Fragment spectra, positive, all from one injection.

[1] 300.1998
89.059 (8, C4H9O2+), 133.086 (13, C6H13O3+), 177.112 (6), 283.175 (100, C12H27O7+ loss of NH3), 284.179 (13), 300.199 (5, C12H30NO7+ (precursor))
Annotation?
C12H26O7, seen as [M+NH4]+; assigned to Hexaethylene glycol, OCCOCCOCCOCCOCCOCCO. Class: Organooxygen compounds. Confidence 0.96. Eluted at 130 s.
Possible structures for C12H26O7 [M+NH4]+ (probability): Hexaethylene glycol, OCCOCCOCCOCCOCCOCCO 0.96; none of these 0.04

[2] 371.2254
87.047 (2), 89.060 (25, C4H9O2+), 117.092 (2, C6H13O2+), 133.087 (49, C6H13O3+), 134.089 (6), 177.113 (27, C8H17O4+), 178.116 (3), 221.140 (5, C10H21O5+), 265.162 (4, C12H25O6+), 281.158 (2, C12H25O7+ loss of C4H10O2), 283.172 (5, C12H27O7+ loss of C4H8O2), 327.202 (5, C14H31O8+ loss of C2H4O), 353.212 (4), 371.228 (100, C16H35O9+ (precursor))
Annotation?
Ion formula C16H35O9+; adduct and structure open. Class: Organooxygen compounds. Confidence 0.98. Eluted at 146 s.

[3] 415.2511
89.060 (16, C4H9O2+), 90.063 (3), 103.039 (2), 131.070 (6, C6H11O3+), 133.086 (37, C6H13O3+), 134.091 (5), 175.096 (4, C8H15O4+), 177.113 (25, C8H17O4+), 178.117 (4), 221.136 (10, C10H21O5+), 265.171 (4), 283.177 (5, C12H27O7+), 309.194 (6), 327.201 (4, C14H31O8+ loss of C4H8O2), 368.225 (2), 371.236 (5), 398.253 (3), 415.256 (100, C18H39O10+ (precursor))
What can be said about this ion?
Level 3: C18H38O10 | [M+H]+ | Nonaethylene glycol or isomer | OCCOCCOCCOCCOCCOCCOCCOCCOCCO. (Organic oxygen compounds > Organooxygen compounds). Eluted at 153 s.

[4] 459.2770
87.045 (2, C4H7O2+), 89.060 (11, C4H9O2+), 131.070 (2, C6H11O3+), 133.086 (39, C6H13O3+), 134.089 (2), 177.112 (29, C8H17O4+), 178.116 (4), 221.141 (11, C10H21O5+), 239.151 (2, C10H23O6+), 265.166 (6, C12H25O6+), 283.175 (5, C12H27O7+), 309.193 (8, C14H29O7+), 353.219 (2, C16H33O8+), 371.226 (6, C16H35O9+ loss of C4H8O2), 372.232 (2), 415.256 (6, C18H39O10+ loss of C2H4O), 416.259 (2), 459.280 (100, C20H43O11+ (precursor))
Best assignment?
Putatively decaethylene glycol (C20H42O11, [M+H]+): OCCOCCOCCOCCOCCOCCOCCOCCOCCOCCO. (Organic oxygen compounds > Organooxygen compounds). Eluted at 163 s.

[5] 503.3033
89.060 (28, C4H9O2+), 90.065 (2), 131.069 (2, C6H11O3+), 133.086 (49, C6H13O3+), 133.115 (2), 134.089 (2), 175.098 (3, C8H15O4+), 177.113 (33, C8H17O4+), 178.114 (2), 221.138 (12, C10H21O5+), 265.164 (9, C12H25O6+), 283.171 (2), 309.192 (5), 327.206 (4), 353.217 (3), 415.255 (5), 459.283 (6, C20H43O11+ loss of C2H4O), 503.307 (100, C22H47O12+ (precursor))
Identity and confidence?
C22H46O12, [M+H]+: undecaethylene glycol or an isomer (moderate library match). OCCOCCOCCOCCOCCOCCOCCOCCOCCOCCOCCO. Belongs to Organooxygen compounds. Eluted at 168 s.

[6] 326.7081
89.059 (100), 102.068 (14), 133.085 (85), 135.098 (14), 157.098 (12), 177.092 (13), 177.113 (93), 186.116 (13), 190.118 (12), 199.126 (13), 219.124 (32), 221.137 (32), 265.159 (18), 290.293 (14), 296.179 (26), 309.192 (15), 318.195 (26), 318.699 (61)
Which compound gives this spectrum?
No confident match or formula. Eluted at 182 s.

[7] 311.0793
99.116 (1), 108.046 (2), 137.093 (1), 155.073 (2), 156.011 (8, C6H6NO2S+), 156.076 (11, C6H10N3O2+), 157.014 (1), 157.079 (1), 168.110 (1), 173.058 (2), 218.023 (4, C6H8N3O4S+ loss of C6H7N), 220.055 (1), 230.086 (1), 236.034 (1), 245.101 (6, C12H13N4O2+ loss of H2O2S), 265.073 (1), 273.195 (1), 311.081 (100, C12H15N4O4S+ (precursor))
Annotation?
Formula C12H14N4O4S, ion [M+H]+. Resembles Sulfadimethoxine (COc1cc(NS(=O)(=O)c2ccc(N)cc2)nc(OC)n1) but not peak for peak; possibly an isomer. Could also be Sulfadoxine (COc1ncnc(NS(=O)(=O)c2ccc(N)cc2)c1OC). Class: Benzenoids > Benzene and substituted derivatives. Eluted at 206 s.

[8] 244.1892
122.102 (4), 173.131 (5, C13H17+ loss of H9NO3), 180.175 (7, C12H22N+ loss of CH2O2 + H2O), 181.176 (7), 186.118 (5), 198.187 (9, C12H24NO+ loss of CH2O2), 208.164 (13), 209.176 (4), 226.181 (100, C13H24NO2+ loss of H2O), 226.221 (4), 227.183 (15), 244.189 (7, C13H26NO3+ (precursor))
What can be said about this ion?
Likely formula C13H25NO3 ([M+H]+, ion C13H26NO3+). Confidence 0.95. Eluted at 245 s.

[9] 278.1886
91.053 (2, C7H7+), 105.070 (4, C8H9+), 117.070 (3, C9H9+), 141.069 (1, C11H9+), 178.075 (2), 179.015 (1), 179.085 (2, C14H11+ loss of C6H13N), 191.087 (5, C15H11+ loss of C5H13N), 192.087 (2), 193.097 (2), 202.081 (1), 204.098 (2), 205.103 (4, C16H13+ loss of C4H11N), 206.105 (2), 218.113 (3), 233.132 (18, C18H17+ loss of C2H7N), 234.136 (4), 278.190 (100, C20H24N+ (precursor))
What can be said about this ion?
Ion formula C20H24N+; adduct and structure open. Class: Dibenzocycloheptenes. Confidence 1.00. Eluted at 247 s.

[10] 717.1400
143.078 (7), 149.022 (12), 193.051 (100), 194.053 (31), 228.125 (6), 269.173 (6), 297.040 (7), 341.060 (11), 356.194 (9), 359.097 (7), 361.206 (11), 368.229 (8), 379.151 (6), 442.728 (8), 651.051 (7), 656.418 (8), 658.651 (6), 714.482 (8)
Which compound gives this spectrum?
No confident match or formula. Eluted at 249 s.

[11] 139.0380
95.049 (23, C6H7O+ loss of CO2), 121.027 (17, C7H5O2+ loss of H2O), 139.039 (100, C7H7O3+ (precursor))
Best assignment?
Likely formula C7H6O3 ([M+H]+, ion C7H7O3+). Confidence 0.97. Eluted at 254 s.

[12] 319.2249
123.116 (5, C9H15+), 151.110 (5, C10H15O+), 191.140 (14), 193.122 (11, C12H17O2+), 199.145 (7), 203.179 (35, C15H23+), 217.164 (7), 245.227 (9, C18H29+ loss of C2H2O3), 255.210 (14, C19H27+ loss of CH2O2 + H2O), 257.228 (7, C19H29+ loss of CH2O3), 273.220 (42, C19H29O+ loss of CH2O2), 274.223 (8), 277.182 (27, C17H25O3+ loss of C3H6), 283.205 (5, C20H27O+ loss of 2 H2O), 301.215 (39, C20H29O2+ loss of H2O), 302.215 (6), 317.173 (5), 319.225 (100, C20H31O3+ (precursor))
Best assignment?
Ion formula C20H31O3+; adduct and structure open. Confidence 1.00. Eluted at 256 s.

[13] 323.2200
113.097 (6, C7H13O+), 121.098 (4), 159.115 (6, C12H15+), 161.131 (5, C12H17+), 169.123 (4, C10H17O2+), 173.131 (52, C13H17+), 174.134 (4), 185.134 (3), 199.147 (3), 225.149 (5, C13H21O3+ loss of C6H10O), 241.196 (12, C18H25+ loss of CH6O4), 259.206 (64, C18H27O+ loss of CH2O2 + H2O), 260.210 (10), 277.217 (10, C18H29O2+ loss of CH2O2), 287.202 (18, C19H27O2+ loss of 2 H2O), 305.211 (14, C19H29O3+ loss of H2O), 306.222 (5), 323.222 (100, C19H31O4+ (precursor))
Best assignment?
Likely formula C19H30O4 ([M+H]+, ion C19H31O4+). Confidence 0.79. Eluted at 288 s.

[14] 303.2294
105.070 (7, C8H9+), 109.101 (12, C8H13+), 123.118 (26, C9H15+), 135.116 (10, C10H15+), 145.104 (6), 147.119 (4), 149.138 (10), 193.119 (8), 195.131 (4), 195.162 (4), 201.162 (9, C15H21+), 255.212 (5, C19H27+ loss of CH4O2), 256.214 (4), 257.226 (27, C19H29+ loss of CH2O2), 282.162 (3), 285.220 (4, C20H29O+ loss of H2O), 301.214 (11), 303.231 (100, C20H31O2+ (precursor))
Identity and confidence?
Ion formula C20H31O2+; adduct and structure open. Class: Prenol lipids. Confidence 0.98. Eluted at 319 s.

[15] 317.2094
149.099 (2), 155.085 (1, C12H11+), 159.117 (2, C12H15+), 161.132 (2, C12H17+), 173.093 (1), 187.108 (2), 189.130 (2), 197.129 (2), 215.148 (2), 225.170 (1), 253.196 (12, C19H25+ loss of CH2O2 + H2O), 271.206 (6, C19H27O+ loss of CH2O2), 272.215 (2), 273.222 (1, C19H29O+ loss of CO2), 299.201 (21, C20H27O2+ loss of H2O), 300.206 (5), 315.193 (2), 317.212 (100, C20H29O3+ (precursor))
What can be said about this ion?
Ion formula C20H29O3+; adduct and structure open. Confidence 0.99. Eluted at 333 s.

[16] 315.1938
145.065 (1, C10H9O+), 147.117 (1, C11H15+), 187.112 (32, C13H15O+), 188.117 (3), 199.111 (6, C14H15O+), 209.135 (1), 212.236 (1), 213.127 (3, C15H17O+), 227.145 (5, C16H19O+ loss of C4H8O2), 251.180 (2, C19H23+ loss of CH2O2 + H2O), 255.244 (2), 256.225 (2), 269.189 (4, C19H25O+ loss of CH2O2), 270.200 (2), 273.145 (1, C17H21O3+ loss of C3H6), 274.273 (2), 297.184 (2), 315.196 (100, C20H27O3+ (precursor))
What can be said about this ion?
[M+H]+ of C20H26O3. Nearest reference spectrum 1,4a-dimethyl-9-oxo-7-propan-2-yl-3,4,10,10a-tetrahydro-2H-phenanthrene-1-carboxylic acid, C1C(=O)c2cc(C(C)C)ccc2C2(C)CCCC(C)(C(=O)O)C12; the fit is partial, so an isomer is as likely. Class: Lipids and lipid-like molecules / Prenol lipids. Eluted at 340 s.

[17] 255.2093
173.132 (100, C13H17+ loss of C6H10), 174.136 (12), 185.133 (17, C14H17+ loss of C5H10), 255.209 (11, C19H27+ (precursor))
Which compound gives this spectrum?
Ion formula C19H27+; adduct and structure open. Confidence 1.00. Eluted at 392 s.
Possible structures (probability): C=C1CCCC2(C)c3ccc(C(C)C)cc3CCC12 as [M+H]+ 0.30; 18-Norabieta-8,11,13-trien-4-ol, CC(C)c1ccc2c(c1)CCC1C(C)(O)CCCC21C as [M+H-H2O]+ 0.28; C=C1CCC(C)C2c3ccc(C(C)C)cc3CCC12 as [M+H]+ 0.06; CC1=CCC2(C)c3ccc(C(C)C)cc3CCC2C1 as [M+H]+ 0.05; none of these 0.31

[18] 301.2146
109.101 (6, C8H13+), 117.069 (10, C9H9+), 131.083 (9), 133.101 (27, C10H13+), 147.118 (6, C11H15+), 159.117 (41, C12H15+), 160.118 (4), 173.132 (41, C13H17+), 174.138 (6), 185.133 (13, C14H17+), 213.161 (4), 223.148 (4, C17H19+ loss of C3H10O2), 241.160 (4, C17H21O+ loss of C3H8O), 255.212 (33, C19H27+ loss of CH2O2), 256.212 (9), 257.225 (8, C19H29+ loss of CO2), 283.206 (6, C20H27O+ loss of H2O), 301.215 (100, C20H29O2+ (precursor))
Which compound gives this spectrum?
Ion formula C20H29O2+; adduct and structure open. Class: Prenol lipids. Confidence 1.00. Eluted at 392 s.

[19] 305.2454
81.070 (2, C6H9+), 93.069 (3, C7H9+), 109.101 (3, C8H13+), 121.100 (4, C9H13+), 135.116 (4, C10H15+), 149.132 (11, C11H17+), 163.151 (4), 173.130 (3, C13H17+), 178.168 (6), 189.161 (6, C14H21+), 249.186 (2, C16H25O2+ loss of C4H8), 250.186 (2), 259.242 (19, C19H31+ loss of CH2O2), 260.243 (4), 269.225 (3, C20H29+ loss of 2 H2O), 287.237 (4, C20H31O+ loss of H2O), 303.240 (7), 305.248 (100, C20H33O2+ (precursor))
Identity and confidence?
Ion formula C20H33O2+; adduct and structure open. Confidence 0.98. Eluted at 436 s.

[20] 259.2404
95.087 (2, C7H11+), 97.101 (6, C7H13+), 107.083 (3), 109.101 (9, C8H13+), 121.102 (4, C9H13+), 123.119 (5), 135.117 (18, C10H15+), 149.131 (7, C11H17+), 163.148 (14, C12H19+ loss of C7H12), 164.152 (3), 175.149 (2, C13H19+ loss of C6H12), 177.164 (31, C13H21+ loss of C6H10), 178.167 (5), 189.164 (19, C14H21+ loss of C5H10), 190.169 (2), 203.180 (7, C15H23+ loss of C4H8), 204.186 (2), 259.244 (100, C19H31+ (precursor))
What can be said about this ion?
Ion formula C19H31+; adduct and structure open. Confidence 0.99. Eluted at 439 s.

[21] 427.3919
107.085 (17, C8H11+), 135.115 (17, C10H15+), 137.132 (13, C10H17+), 149.135 (16), 163.149 (23, C12H19+), 175.151 (12), 177.163 (17, C13H21+), 189.161 (20), 191.178 (37, C14H23+), 203.182 (18), 205.162 (11), 217.193 (11, C16H25+), 219.214 (17), 409.383 (39, C30H49+ loss of H2O), 410.353 (13), 410.387 (23), 425.298 (17), 427.395 (100, C30H51O+ (precursor))
What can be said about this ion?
Ion formula C30H51O+; adduct and structure open. Confidence 0.99. Eluted at 474 s.
Possible structures for C30H50O [M+H]+ (probability): lanosterol, CC(C)=CCCC(C)C1CCC2(C)C3=C(CCC12C)C1(C)CCC(O)C(C)(C)C1CC3 0.10; none of these 0.90

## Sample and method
MS platform: maXis
Sample: run type: blank
Study: skin swabs
MassIVE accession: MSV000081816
